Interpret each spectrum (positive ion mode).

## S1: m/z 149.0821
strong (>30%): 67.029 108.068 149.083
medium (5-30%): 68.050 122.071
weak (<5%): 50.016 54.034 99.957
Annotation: The ion is C7H9N4+. (p = 1.00). RT 1302 s.
Assigned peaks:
149.083 C7H9N4+ (precursor)
122.071 C6H8N3+ loss of HCN
108.068 C6H8N2+•
68.050 C4H6N+ loss of C3H3N3
67.029 C3H3N2+ loss of C4H6N2
54.034 C3H4N+ loss of C4H5N3

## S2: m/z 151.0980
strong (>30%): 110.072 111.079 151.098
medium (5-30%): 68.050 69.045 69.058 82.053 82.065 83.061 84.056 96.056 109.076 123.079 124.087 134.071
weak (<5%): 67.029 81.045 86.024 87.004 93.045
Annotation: The ion is C7H11N4+. (p = 0.99). RT 1303 s.
Assigned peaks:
151.098 C7H11N4+ (precursor)
134.071 C7H8N3+ loss of NH3
124.087 C6H10N3+ loss of HCN
110.072 C5H8N3+ loss of C2H3N
109.076 C6H9N2+ loss of CH2N2
96.056 C4H6N3+ loss of C3H5N
93.045 C5H5N2+ loss of C2H6N2
84.056 C3H6N3+ loss of C4H5N
83.061 C4H7N2+ loss of C3H4N2
82.065 C5H8N+ loss of C2H3N3
81.045 C4H5N2+ loss of C3H6N2
69.045 C3H5N2+ loss of C4H6N2
68.050 C4H6N+ loss of C3H5N3
67.029 C3H3N2+ loss of C4H8N2

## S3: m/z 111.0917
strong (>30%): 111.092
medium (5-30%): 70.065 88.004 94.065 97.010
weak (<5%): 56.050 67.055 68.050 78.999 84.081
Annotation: The ion is C6H11N2+. (p = 1.00). RT 1304 s.
Assigned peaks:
111.092 C6H11N2+ (precursor)
94.065 C6H8N+ loss of NH3
84.081 C5H10N+ loss of HCN
70.065 C4H8N+ loss of C2H3N
68.050 C4H6N+ loss of C2H5N
67.055 C5H7+ loss of CH4N2
56.050 C3H6N+ loss of C3H5N

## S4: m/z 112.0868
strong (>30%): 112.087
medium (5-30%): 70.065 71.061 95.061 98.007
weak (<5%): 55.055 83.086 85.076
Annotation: The ion is C5H10N3+. (p = 1.00). RT 1305 s.
Assigned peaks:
112.087 C5H10N3+ (precursor)
95.061 C5H7N2+ loss of NH3
85.076 C4H9N2+ loss of HCN
71.061 C3H7N2+ loss of C2H3N
70.065 C4H8N+ loss of CH2N2
55.055 C4H7+ loss of CH3N3

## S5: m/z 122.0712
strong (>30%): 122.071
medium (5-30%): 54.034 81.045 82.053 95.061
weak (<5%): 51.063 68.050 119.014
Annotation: The ion is C6H8N3+. (p = 1.00). RT 1305 s.
Assigned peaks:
122.071 C6H8N3+ (precursor)
95.061 C5H7N2+ loss of HCN
81.045 C4H5N2+ loss of C2H3N
68.050 C4H6N+ loss of C2H2N2
54.034 C3H4N+ loss of C3H4N2

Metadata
Organism or sample type: Camellia sinensis
Instrument: Thermo Q-Exactive Focus
Run details: treatment: Pu-erh tea; factory: Yunnan Menghai Tea Factory; material: dark tea leaves; time: 2 years storage
Title: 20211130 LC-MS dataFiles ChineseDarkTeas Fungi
Keywords: Chinese dark teas, fungi
Repository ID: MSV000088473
